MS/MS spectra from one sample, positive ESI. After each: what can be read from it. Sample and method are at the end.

{"spectrum": "S1", "precursor_charge": "1+", "precursor_mz": 339.2895, "ions": [[81.0709, 274], [83.0870, 373], [93.0705, 334, "C7H9+"], [95.0864, 563, "C7H11+"], [97.1014, 288, "C7H13+"], [107.0857, 370, "C8H11+"], [109.1015, 333, "C8H13+"], [121.1010, 462, "C9H13+"], [135.1167, 407, "C10H15+"], [339.2900, 1000, "precursor"]]}
ID: Ion formula C21H39O3+; adduct and structure open. Confidence 1.00. RT 8.1 min.

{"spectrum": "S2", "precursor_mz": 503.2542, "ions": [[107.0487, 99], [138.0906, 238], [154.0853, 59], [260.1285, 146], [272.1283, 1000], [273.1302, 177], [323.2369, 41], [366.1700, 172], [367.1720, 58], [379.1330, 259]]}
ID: No annotation. RT 4.0 min.

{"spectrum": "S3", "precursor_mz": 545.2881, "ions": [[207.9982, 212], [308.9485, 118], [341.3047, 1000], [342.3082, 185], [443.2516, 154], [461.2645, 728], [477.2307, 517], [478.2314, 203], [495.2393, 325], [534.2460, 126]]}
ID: No confident match or formula. RT 7.0 min.

{"spectrum": "S4", "precursor_charge": "1+", "precursor_mz": 520.2770, "ions": [[136.0758, 1000, "C8H10NO+"], [137.0793, 71], [147.0424, 53], [181.0972, 391, "C9H13N2O2+"], [183.1487, 54, "C10H19N2O+"], [202.0859, 52, "C12H12NO2+"], [229.1541, 979, "C11H21N2O3+"], [230.1570, 118], [258.0765, 55], [292.1289, 72, "C14H18N3O4+"]]}
ID: Ion C25H38N5O7+, likely [M+H]+ of C25H37N5O7; structure open. Confidence 0.98. RT 2.8 min.
Structure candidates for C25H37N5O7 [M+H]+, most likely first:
  CCC(C)C(NC(=O)C1CCCN1C(=O)C(CCC(N)=O)NC(=O)C(N)Cc1ccc(O)cc1)C(=O)O (in silico), p=0.07
  CC(C)CC(NC(=O)C1CCCN1C(=O)C(CCC(N)=O)NC(=O)C(N)Cc1ccc(O)cc1)C(=O)O (in silico), p=0.06
  CC(C)CC(NC(=O)C(CCC(N)=O)NC(=O)C(N)Cc1ccc(O)cc1)C(=O)N1CCCC1C(=O)O, p=0.04
  other, p=0.83

{"spectrum": "S5", "precursor_charge": "1+", "precursor_mz": 438.2981, "ions": [[155.0099, 86, "C3H8O5P+"], [266.2842, 1000, "C18H36N+ (loss of C3H9O6P)"], [267.2870, 218], [284.2956, 197, "C18H38NO+ (loss of C3H7O5P)"], [285.2977, 47], [364.2621, 92, "C18H39NO4P+ (loss of C3H6O2)"], [420.2872, 63, "C21H43NO5P+ (loss of H2O)"], [438.2982, 105, "precursor"]]}
ID: Tentative: LPE O-16:1 (C21H44NO6P, [M+H]+). Double-bond position and branching are not determined. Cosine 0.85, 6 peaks. RT 6.6 min.

{"spectrum": "S6", "precursor_charge": "1+", "precursor_mz": 683.5442, "ions": [[231.1435, 37], [350.2583, 195], [350.7598, 90], [353.2666, 1000, "C19H38NaO4+"], [354.2696, 214]]}
ID: Ion formula C38H76NaO8+; adduct and structure open. Confidence 0.99. RT 8.0 min.

{"spectrum": "S7", "precursor_charge": "1+", "precursor_mz": 339.2894, "ions": [[69.0714, 204], [81.0705, 258, "C6H9+"], [83.0863, 250, "C6H11+"], [93.0701, 249, "C7H9+"], [95.0858, 352, "C7H11+"], [107.0859, 282, "C8H11+"], [109.1011, 220, "C8H13+"], [121.1013, 305, "C9H13+"], [135.1167, 390, "C10H15+"], [339.2885, 1000, "precursor"]]}
ID: Ion formula C21H39O3+; adduct and structure open. Confidence 1.00. RT 8.0 min.

{"spectrum": "S8", "precursor_charge": "1+", "precursor_mz": 357.3001, "ions": [[81.0709, 345], [83.0861, 349, "C6H11+"], [95.0859, 814, "C7H11+"], [109.1013, 611, "C8H13+"], [121.1010, 1000, "C9H13+"], [135.1157, 880], [149.1321, 623, "C11H17+"], [247.2422, 777, "C18H31+ (loss of C3H10O4)"], [265.2520, 989, "C18H33O+ (loss of C3H8O3)"], [339.2885, 763, "C21H39O3+ (loss of H2O)"]]}
ID: MG 18:1, C21H40O4, [M+H]+ (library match). The chain is known only by its carbons and double bonds. RT 8.0 min.

{"spectrum": "S9", "precursor_charge": "1+", "precursor_mz": 345.2132, "ions": [[86.0979, 420], [127.0876, 224], [141.1014, 1000, "C7H13N2O+"], [155.1175, 675, "C8H15N2O+ (loss of C7H14N2O4)"], [166.0832, 192], [169.1006, 169, "C13H13+ (loss of C2H16N4O5)"], [183.1122, 493, "C9H15N2O2+ (loss of C6H14N2O3)"], [186.1239, 348, "C8H16N3O2+ (loss of C7H13NO3)"], [200.1398, 934, "C9H18N3O2+ (loss of C6H11NO3)"], [311.1619, 165]]}
ID: Ion C15H29N4O5+, likely [M+H]+ of C15H28N4O5; structure open. Confidence 0.96. RT 2.4 min.
Structure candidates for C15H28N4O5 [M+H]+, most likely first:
  Asn-Val-Leu, CC(C)CC(NC(=O)C(NC(=O)C(N)CC(N)=O)C(C)C)C(=O)O, p=0.19
  Asn-Val-Ile, CCC(C)C(NC(=O)C(NC(=O)C(N)CC(N)=O)C(C)C)C(=O)O, p=0.05
  other, p=0.76

{"spectrum": "S10", "precursor_charge": "1+", "precursor_mz": 683.5436, "ions": [[112.0285, 39], [231.1425, 129], [350.2577, 212], [350.7595, 96], [353.2663, 1000, "C19H38NaO4+"], [354.2702, 205]]}
ID: Ion formula C38H76NaO8+; adduct and structure open. Confidence 0.99. RT 7.9 min.

{"spectrum": "S11", "precursor_charge": "1+", "precursor_mz": 357.3003, "ions": [[83.0866, 334], [95.0859, 576, "C7H11+"], [107.0856, 345, "C8H11+"], [109.1013, 488, "C8H13+"], [121.1012, 971, "C9H13+"], [135.1170, 1000, "C10H15+"], [149.1324, 530, "C11H17+"], [247.2415, 676, "C18H31+ (loss of C3H10O4)"], [265.2526, 888, "C18H33O+ (loss of C3H8O3)"], [339.2902, 476, "C21H39O3+ (loss of H2O)"]]}
ID: C21H40O4, seen as [M+H]+: MG 18:1. RT 8.1 min.

{"spectrum": "S12", "precursor_charge": "1+", "precursor_mz": 464.3126, "ions": [[155.0106, 120, "C3H8O5P+"], [292.3000, 1000, "C20H38N+ (loss of C3H9O6P)"], [293.3030, 207], [310.3097, 271, "C20H40NO+ (loss of C3H7O5P)"], [311.3140, 88], [353.2028, 50], [355.2138, 57], [390.2766, 68, "C20H41NO4P+ (loss of C3H6O2)"], [446.3061, 55], [464.3103, 133, "precursor"]]}
ID: Ion C23H47NO6P+, likely [M+H]+ of C23H46NO6P; structure open. Class: Glycerophospholipids. Confidence 0.98. RT 6.8 min.
Structure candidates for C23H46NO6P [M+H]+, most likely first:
  CCCCCC=CCC=CCCCCCCCCNCCOP(=O)(O)OCC(O)CO (in silico), p=0.14
  other, p=0.86

{"spectrum": "S13", "precursor_charge": "1+", "precursor_mz": 391.2845, "ions": [[133.1004, 228, "C10H13+"], [135.1180, 172], [145.1009, 251, "C11H13+"], [147.1165, 289, "C11H15+"], [159.1166, 429, "C12H15+"], [161.1323, 473, "C12H17+"], [213.1643, 183, "C16H21+ (loss of C8H18O4)"], [337.2513, 191, "C24H33O+ (loss of 3 H2O)"], [355.2639, 1000, "C24H35O2+ (loss of 2 H2O)"], [356.2648, 188]]}
ID: Ion C24H39O4+, likely [M+H]+ of C24H38O4; structure open. Confidence 0.80. RT 4.8 min.
Structure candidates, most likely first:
  CC(CCC(=O)O)C1CCC2C3CC(=O)C4CC(O)CCC4(C)C3CCC12C as [M+H]+, p=0.16
  3beta,7beta-Dihydroxychol-5-en-24-oic Acid, CC(CCC(=O)O)C1CCC2C3C(O)C=C4CC(O)CCC4(C)C3CCC12C as [M+H]+, p=0.06
  Muricholic acid, CC(CCC(=O)O)C1CCC2C3C(O)C(O)C4CC(O)CCC4(C)C3CCC12C as [M+H-H2O]+, p=0.04
  12alpha-hydroxy-3-oxo-5beta-cholan-24-oate, CC(CCC(=O)O)C1CCC2C3CCC4CC(=O)CCC4(C)C3CC(O)C12C as [M+H]+, p=0.04
  other, p=0.70

{"spectrum": "S14", "precursor_charge": "1+", "precursor_mz": 642.2526, "ions": [[110.0732, 207], [156.0766, 631, "C6H10N3O2+"], [235.1203, 465, "C13H17NO3+•"], [236.1232, 58], [247.1060, 71], [253.1303, 1000, "C11H17N4O3+"], [254.1336, 163], [275.1028, 110, "C14H15N2O4+"], [368.1593, 75, "C20H22N3O4+"], [642.2517, 818, "precursor"]]}
ID: Ion C29H36N7O10+, likely [M+H]+ of C29H35N7O10; structure open. Confidence 0.95. RT 1.4 min.
Structure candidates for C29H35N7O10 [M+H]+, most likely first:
  O=C(O)CC(NC(=O)C(Cc1ccc(O)cc1)NC(=O)C1CCC(=O)N1)C(=O)N1CCCC1C(=O)NC(Cc1cnc[nH]1)C(=O)O (in silico), p=0.15
  O=C(O)CC(NC(=O)C1CCC(=O)N1)C(=O)NC(Cc1ccc(O)cc1)C(=O)N1CCCC1C(=O)NC(Cc1cnc[nH]1)C(=O)O (in silico), p=0.08
  other, p=0.77

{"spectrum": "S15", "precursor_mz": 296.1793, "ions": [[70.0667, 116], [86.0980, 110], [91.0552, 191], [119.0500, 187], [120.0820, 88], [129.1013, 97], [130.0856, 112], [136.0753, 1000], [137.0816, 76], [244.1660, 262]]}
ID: No confident match or formula. RT 1.2 min.

{"spectrum": "S16", "precursor_charge": "1+", "precursor_mz": 389.2689, "ions": [[145.1016, 217, "C11H13+"], [159.1169, 224, "C12H15+"], [211.1474, 230, "C16H19+ (loss of C8H18O4)"], [227.1429, 372, "C16H19O+ (loss of C8H18O3)"], [229.1585, 207, "C16H21O+ (loss of C8H16O3)"], [317.2252, 210, "C24H29+ (loss of H8O4)"], [335.2370, 562, "C24H31O+ (loss of 3 H2O)"], [353.2474, 1000, "C24H33O2+ (loss of 2 H2O)"], [354.2507, 233], [371.2595, 668]]}
ID: C24H40O6, seen as [M+H-2H2O]+. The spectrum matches 3alpha,6beta,7beta,12alpha-Tetrahydroxy-5beta-cholan-24-oic Acid, CC(CCC(=O)O)C1CCC2C3C(O)C(O)C4CC(O)CCC4(C)C3CC(O)C12C (MSI level 2). Could also be 2b-Hydroxycholate (CC(CCC(=O)O)C1CCC2C3C(O)CC4CC(O)C(O)CC4(C)C3CC(O)C12C). RT 4.6 min.

{"spectrum": "S17", "precursor_charge": "1+", "precursor_mz": 418.2297, "ions": [[86.0977, 114], [101.0703, 64, "C4H9N2O+"], [124.0384, 133, "C6H6NO2+"], [145.0620, 107], [170.0443, 303, "C7H8NO4+"], [187.0716, 187, "C7H11N2O4+"], [187.1431, 1000, "C9H19N2O2+"], [188.1480, 101], [204.0972, 110, "C7H14N3O4+"], [215.1383, 107, "C10H19N2O3+"]]}
ID: Ion C17H32N5O7+, likely [M+H]+ of C17H31N5O7; structure open. Confidence 0.95. RT 0.8 min.
Structure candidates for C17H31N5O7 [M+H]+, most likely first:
  CC(C)CC(NC(=O)C(N)C(C)O)C(=O)NC(CC(N)=O)C(=O)NC(C)C(=O)O (in silico), p=0.10
  CCC(C)C(NC(=O)C(N)C(C)O)C(=O)NC(CC(N)=O)C(=O)NC(C)C(=O)O (in silico), p=0.04
  other, p=0.86

{"spectrum": "S18", "precursor_charge": "1+", "precursor_mz": 817.5830, "ions": [[337.2530, 40], [355.2636, 1000, "C24H35O2+"], [356.2669, 270], [357.2698, 32], [373.2742, 568, "C24H37O3+"], [374.2776, 159]]}
ID: Ion formula C48H81O10+; adduct and structure open. Confidence 1.00. RT 5.2 min.
Structure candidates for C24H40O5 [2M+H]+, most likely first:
  cholic acid, CC(CCC(=O)O)C1CCC2C3C(O)CC4CC(O)CCC4(C)C3CC(O)C12C, p=0.30
  other, p=0.70

{"spectrum": "S19", "precursor_charge": "1+", "precursor_mz": 403.2556, "ions": [[86.0972, 405, "C5H12N+"], [101.0704, 67, "C4H9N2O+"], [145.0972, 1000, "C6H13N2O2+"], [146.1008, 58], [157.1333, 153, "C8H17N2O+"], [173.0915, 435, "C7H13N2O3+"], [174.0929, 36], [185.1295, 59], [231.1705, 173, "C11H23N2O3+ (loss of C7H12N2O3)"], [286.1775, 34]]}
ID: Ion C18H35N4O6+, likely [M+H]+ of C18H34N4O6; structure open. Confidence 0.94. RT 2.6 min.

{"spectrum": "S20", "precursor_charge": "1+", "precursor_mz": 391.2849, "ions": [[145.1007, 640, "C11H13+"], [147.1162, 203, "C11H15+"], [149.1324, 278, "C11H17+"], [199.1482, 284, "C15H19+ (loss of C9H20O4)"], [201.1634, 201, "C15H21+ (loss of C9H18O4)"], [213.1636, 212, "C16H21+ (loss of C8H18O4)"], [309.2576, 1000, "C23H33+ (loss of CH6O4)"], [310.2615, 225], [337.2520, 235, "C24H33O+ (loss of 3 H2O)"], [355.2643, 521]]}
ID: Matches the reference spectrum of 12-Ketolithocholic acid. Formula C24H38O4, ion [M+H]+, structure CC(CCC(=O)O)C1CCC2C3CCC4CC(O)CCC4(C)C3CC(=O)C12C. RT 5.7 min.

{"spectrum": "S21", "precursor_charge": "1+", "precursor_mz": 735.5750, "ions": [[376.2734, 195], [376.7758, 93], [379.2820, 1000, "C21H40NaO4+"], [380.2854, 239]]}
ID: Ion formula C42H80NaO8+; adduct and structure open. Confidence 0.95. RT 8.2 min.

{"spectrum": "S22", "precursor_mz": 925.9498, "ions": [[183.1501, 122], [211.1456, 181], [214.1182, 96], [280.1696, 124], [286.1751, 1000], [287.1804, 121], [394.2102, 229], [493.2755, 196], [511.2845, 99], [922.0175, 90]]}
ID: Not annotated. RT 4.4 min.

{"spectrum": "S23", "precursor_charge": "1+", "precursor_mz": 735.5752, "ions": [[376.2740, 134], [376.7754, 67], [379.2822, 1000, "C21H40NaO4+"], [380.2855, 244], [381.2882, 30]]}
ID: Ion formula C42H80NaO8+; adduct and structure open. Confidence 0.95. RT 8.1 min.

{"spectrum": "S24", "precursor_charge": "1+", "precursor_mz": 599.3395, "ions": [[86.0967, 187, "C5H12N+"], [141.1027, 370, "C7H13N2O+"], [169.0967, 1000, "C8H13N2O2+"], [201.1236, 379, "C9H17N2O3+"], [203.1396, 245, "C9H19N2O3+"], [229.1159, 167, "C8H15N5O3+•"], [282.1809, 312, "C14H24N3O3+"], [326.1708, 344, "C15H24N3O5+"], [371.2282, 486], [397.2096, 249, "C20H31NO7+•"]]}
ID: Ion C27H47N6O9+, likely [M+H]+ of C27H46N6O9; structure open. Class: Polypeptides. Confidence 0.95. RT 3.4 min.

{"spectrum": "S25", "precursor_charge": "1+", "precursor_mz": 389.2688, "ions": [[145.1008, 245, "C11H13+"], [157.1009, 242, "C12H13+"], [197.1319, 208, "C15H17+ (loss of C9H20O4)"], [227.1427, 240, "C16H19O+ (loss of C8H18O3)"], [245.1532, 248, "C16H21O2+ (loss of C8H16O2)"], [317.2260, 273, "C24H29+ (loss of H8O4)"], [335.2365, 801, "C24H31O+ (loss of 3 H2O)"], [353.2474, 1000, "C24H33O2+ (loss of 2 H2O)"], [354.2512, 213], [371.2585, 282, "C24H35O3+ (loss of H2O)"]]}
ID: Ion formula C24H37O4+; adduct and structure open. Confidence 1.00. RT 4.9 min.

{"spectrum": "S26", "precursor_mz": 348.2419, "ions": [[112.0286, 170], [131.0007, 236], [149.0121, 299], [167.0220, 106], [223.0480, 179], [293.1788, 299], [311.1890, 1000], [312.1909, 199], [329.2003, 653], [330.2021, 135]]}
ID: Unassigned. RT 7.4 min.

{"spectrum": "S27", "precursor_charge": "1+", "precursor_mz": 817.5823, "ions": [[315.1678, 92], [337.2528, 106, "C24H33O+"], [353.2472, 91, "C24H33O2+"], [355.2631, 1000, "C24H35O2+"], [356.2673, 273], [371.2558, 79], [373.2746, 679, "C24H37O3+"], [374.2765, 206], [421.2097, 906], [422.2115, 218]]}
ID: Ion formula C48H81O10+; adduct and structure open. Confidence 1.00. RT 4.8 min.
Structure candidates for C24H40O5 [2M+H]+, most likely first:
  cholic acid, CC(CCC(=O)O)C1CCC2C3C(O)CC4CC(O)CCC4(C)C3CC(O)C12C, p=0.30
  other, p=0.70

{"spectrum": "S28", "precursor_charge": "1+", "precursor_mz": 817.5823, "ions": [[159.1165, 50, "C12H15+"], [337.2528, 147, "C24H33O+"], [338.2561, 38], [355.2632, 1000, "C24H35O2+"], [356.2665, 269], [357.2697, 33], [373.2739, 790, "C24H37O3+"], [374.2773, 224], [391.2846, 263, "C24H39O4+"], [392.2877, 73]]}
ID: Ion formula C48H81O10+; adduct and structure open. Confidence 1.00. RT 5.0 min.
Structure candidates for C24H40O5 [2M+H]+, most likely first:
  cholic acid, CC(CCC(=O)O)C1CCC2C3C(O)CC4CC(O)CCC4(C)C3CC(O)C12C, p=0.30
  other, p=0.70

{"spectrum": "S29", "precursor_charge": "1+", "precursor_mz": 353.2476, "ions": [[143.0852, 991, "C11H11+"], [145.1007, 1000, "C11H13+"], [157.1007, 648, "C12H13+ (loss of C12H20O2)"], [183.1164, 606, "C14H15+ (loss of C10H18O2)"], [185.1323, 646, "C14H17+ (loss of C10H16O2)"], [209.1320, 799, "C16H17+ (loss of C8H16O2)"], [225.1634, 640, "C17H21+ (loss of C7H12O2)"], [235.1478, 894, "C18H19+ (loss of C6H14O2)"], [245.1531, 793, "C16H21O2+ (loss of C8H12)"], [297.1839, 698, "C20H25O2+ (loss of C4H8)"]]}
ID: Ion formula C24H33O2+; adduct and structure open. Possibly formed in the source. Confidence 1.00. RT 4.9 min.

{"spectrum": "S30", "precursor_charge": "1+", "precursor_mz": 389.2034, "ions": [[86.0968, 417, "C5H12N+"], [114.0569, 69], [132.1024, 90, "C6H14NO2+"], [141.0646, 161], [142.0513, 75], [157.1329, 82, "C8H17N2O+"], [159.0767, 1000, "C6H11N2O3+"], [187.0709, 281, "C7H11N2O4+"], [203.1393, 121, "C9H19N2O3+ (loss of C7H10N2O4)"], [212.1023, 65, "C9H14N3O3+ (loss of C7H15NO4)"]]}
ID: Ion C16H29N4O7+, likely [M+H]+ of C16H28N4O7; structure open. Confidence 0.99. RT 0.9 min.

{"spectrum": "S31", "precursor_charge": "1+", "precursor_mz": 480.3084, "ions": [[155.0097, 31], [308.2958, 174], [309.2974, 36], [339.2894, 1000, "C21H39O3+ (loss of C2H8NO4P)"], [340.2926, 244]]}
ID: Fragments are those of a lysophosphatidylethanolamine. Mass fits LPE 18:1, C23H46NO7P, as [M+H]+. Double-bond position and branching are not determined. RT 6.6 min.

{"spectrum": "S32", "precursor_charge": "1+", "precursor_mz": 391.2846, "ions": [[133.1009, 286, "C10H13+"], [145.1007, 218, "C11H13+"], [147.1163, 248, "C11H15+"], [159.1165, 640, "C12H15+"], [161.1321, 192, "C12H17+"], [173.1322, 183, "C13H17+"], [199.1477, 184, "C15H19+ (loss of C9H20O4)"], [337.2527, 229, "C24H33O+ (loss of 3 H2O)"], [355.2630, 1000, "C24H35O2+ (loss of 2 H2O)"], [356.2659, 218]]}
ID: Ion formula C24H39O4+; adduct and structure open. Confidence 1.00. RT 5.0 min.

{"spectrum": "S33", "precursor_charge": "1+", "precursor_mz": 395.1971, "ions": [[107.0481, 203, "C7H7O+"], [152.0704, 130, "C8H10NO2+"], [229.1337, 745, "C14H17N2O+ (loss of C9H10O3)"], [230.1374, 97], [273.1216, 160], [288.1479, 301], [289.1540, 1000, "C16H21N2O3+ (loss of C7H6O)"], [290.1581, 142], [335.1752, 74, "C21H23N2O2+ (loss of C2H4O2)"], [395.1998, 76, "precursor"]]}
ID: Ion C23H27N2O4+, likely [M+H]+ of C23H26N2O4; structure open. Confidence 0.93. RT 5.3 min.

{"spectrum": "S34", "precursor_charge": "1+", "precursor_mz": 395.1968, "ions": [[124.0761, 33], [212.1068, 60, "C14H14NO+ (loss of C9H13NO3)"], [226.1222, 54, "C15H16NO+ (loss of C8H11NO3)"], [254.1178, 50, "C16H16NO2+ (loss of C7H11NO2)"], [271.1202, 292, "C16H17NO3+•"], [272.1277, 1000, "C16H18NO3+ (loss of C7H9NO)"], [273.1308, 118]]}
ID: Tentative composition C23H27N2O4+. Confidence 0.59. RT 4.7 min.

{"spectrum": "S35", "precursor_charge": "1+", "precursor_mz": 391.2845, "ions": [[133.1006, 216, "C10H13+"], [135.1164, 254, "C10H15+"], [145.1007, 194, "C11H13+"], [147.1167, 294, "C11H15+"], [159.1165, 506, "C12H15+"], [161.1321, 300, "C12H17+"], [173.1318, 203, "C13H17+"], [337.2525, 185, "C24H33O+ (loss of 3 H2O)"], [355.2629, 1000, "C24H35O2+ (loss of 2 H2O)"], [356.2667, 208]]}
ID: Ion C24H39O4+, likely [M+H]+ of C24H38O4; structure open. Confidence 0.81. RT 4.8 min.
Structure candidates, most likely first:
  CC(CCC(=O)O)C1CCC2C3CC(=O)C4CC(O)CCC4(C)C3CCC12C as [M+H]+, p=0.16
  3beta,7beta-Dihydroxychol-5-en-24-oic Acid, CC(CCC(=O)O)C1CCC2C3C(O)C=C4CC(O)CCC4(C)C3CCC12C as [M+H]+, p=0.06
  Muricholic acid, CC(CCC(=O)O)C1CCC2C3C(O)C(O)C4CC(O)CCC4(C)C3CCC12C as [M+H-H2O]+, p=0.04
  12alpha-hydroxy-3-oxo-5beta-cholan-24-oate, CC(CCC(=O)O)C1CCC2C3CCC4CC(=O)CCC4(C)C3CC(O)C12C as [M+H]+, p=0.04
  other, p=0.70

{"spectrum": "S36", "precursor_charge": "1+", "precursor_mz": 205.0969, "ions": [[115.0542, 198, "C9H7+ (loss of C2H6N2O2)"], [118.0651, 1000, "C8H8N+ (piece *c1c[nH]c2ccccc12)"], [130.0650, 202, "C9H8N+ indolylmethyl (quinolinium)"], [132.0805, 308, "C9H10N+ (piece *Cc1c[nH]c2ccccc12)"], [142.0651, 255, "C10H8N+ (loss of CH5NO2)"], [143.0725, 509, "C10H9N+•"], [144.0800, 406, "C10H10N+ (loss of CH3NO2)"], [146.0598, 918, "C9H8NO+ (loss of C2H5NO)"], [159.0916, 175, "C10H11N2+ tryptophan immonium"], [170.0597, 172, "C11H8NO+ (loss of H2O + NH3)"]]}
ID: [M+H]+, C11H12N2O2, NC(Cc1c[nH]c2ccccc12)C(=O)O, Tryptophan [level 2]. RT 1.0 min.

{"spectrum": "S37", "precursor_charge": "1+", "precursor_mz": 208.0601, "ions": [[92.0489, 37], [106.0624, 40], [107.0509, 45], [116.0488, 163, "C8H6N+ (loss of C2H4O4)"], [117.0548, 50], [134.0589, 233], [144.0440, 307, "C9H6NO+ (loss of CH2O2 + H2O)"], [148.0404, 144], [162.0549, 1000, "C9H8NO2+ (loss of CH2O2)"], [163.0578, 86]]}
ID: Ion C10H10NO4+, likely [M+H]+ of C10H9NO4; structure open. Class: Indoles and derivatives. Confidence 1.00. RT 1.7 min.
Structure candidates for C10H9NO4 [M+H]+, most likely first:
  2-(7-hydroxy-2-oxo-1,3-dihydroindol-3-yl)acetic acid, O=C(O)CC1C(=O)Nc2c(O)cccc21, p=0.14
  2-(6-hydroxy-2-oxo-1,3-dihydroindol-3-yl)acetic acid, O=C(O)CC1C(=O)Nc2cc(O)ccc21, p=0.05
  2-(5-hydroxy-2-oxo-1,3-dihydroindol-3-yl)acetic acid, O=C(O)CC1C(=O)Nc2ccc(O)cc21 (in silico), p=0.03
  other, p=0.78

{"spectrum": "S38", "precursor_charge": "1+", "precursor_mz": 454.2933, "ions": [[85.1008, 31], [155.0089, 60], [282.2800, 187], [283.2816, 61], [313.2733, 1000, "C19H37O3+ (loss of C2H8NO4P)"], [314.2784, 186]]}
ID: lysophosphatidylethanolamine; LPE 16:0; C21H44NO7P; [M+H]+. The spectrum gives chain length, not branching or attachment site. RT 6.5 min.

{"spectrum": "S39", "precursor_charge": "1+", "precursor_mz": 516.2999, "ions": [[126.0219, 1000, "C2H8NO3S+"], [159.1169, 286, "C12H15+"], [161.1326, 261, "C12H17+"], [208.0637, 237, "C7H14NO4S+"], [319.2422, 264, "C24H31+ (loss of C2H15NO7S)"], [337.2530, 784, "C24H33O+ (loss of C2H13NO6S)"], [355.2641, 280, "C24H35O2+ (loss of C2H11NO5S)"], [462.2676, 665, "C26H40NO4S+ (loss of 3 H2O)"], [463.2722, 208], [480.2785, 287, "C26H42NO5S+ (loss of 2 H2O)"]]}
ID: Ion C26H46NO7S+, likely [M+H]+ of C26H45NO7S; structure open. Confidence 0.99. RT 4.0 min.
Structure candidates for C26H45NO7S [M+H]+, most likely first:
  taurohyocholic acid, CC(CCC(=O)NCCS(=O)(=O)O)C1CCC2C3C(O)C(O)C4CC(O)CCC4(C)C3CCC12C, p=0.30
  CC(CCC(=O)NCCS(=O)(=O)O)C1CCC2C3(O)CCC4CC(O)CCC4(C)C3CC(O)C12C, p=0.05
  CC(CCC(=O)NCCS(=O)(=O)O)C1CCC2C3CC(O)C4CC(O)CCC4(C)C3CC(O)C12C, p=0.03
  other, p=0.62

{"spectrum": "S40", "precursor_charge": "1+", "precursor_mz": 593.3334, "ions": [[124.0748, 65, "C7H10NO+"], [164.0700, 31], [180.1015, 1000, "C10H14NO2+"], [181.1050, 122], [303.1700, 643, "C17H23N2O3+"], [304.1736, 128], [343.1649, 179, "C19H23N2O4+"], [344.1708, 114], [468.2504, 151], [469.2532, 34]]}
ID: Ion C33H45N4O6+, likely [M+H]+ of C33H44N4O6; structure open. Class: Tetrapyrroles and derivatives. Confidence 0.99. RT 5.3 min.
Structure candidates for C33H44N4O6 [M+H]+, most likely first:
  Urobilinogen, CCC1=C(C)C(Cc2[nH]c(Cc3[nH]c(CC4NC(=O)C(C)=C4CC)c(C)c3CCC(=O)O)c(CCC(=O)O)c2C)NC1=O, p=0.47
  CCC1=C(C)C(Cc2[nH]c(Cc3[nH]c(CC4NC(=O)C(CC)=C4C)c(C)c3CCC(=O)O)c(CCC(=O)O)c2C)NC1=O, p=0.14
  other, p=0.39

{"spectrum": "S41", "precursor_charge": "1+", "precursor_mz": 384.1155, "ions": [[136.0615, 122, "C5H6N5+ protonated adenine"], [162.0768, 208], [188.0560, 139], [192.0510, 137], [206.0664, 91], [234.0621, 139, "C9H8N5O3+ (loss of C5H10O5)"], [252.0721, 1000, "C9H10N5O4+ (piece *n1cnc2c(NC(CC(=O)O)C(=O)O)ncnc21)"], [253.0743, 89]]}
ID: Neutral formula C14H17N5O8 ([M+H]+); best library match S-N6-succinyladenosine, SMILES O=C(O)CC(Nc1ncnc2c1ncn2C1OC(CO)C(O)C1O)C(=O)O. RT 0.7 min.

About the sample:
Organism or sample type: Mus musculus
Mass spectrometer: impact
Run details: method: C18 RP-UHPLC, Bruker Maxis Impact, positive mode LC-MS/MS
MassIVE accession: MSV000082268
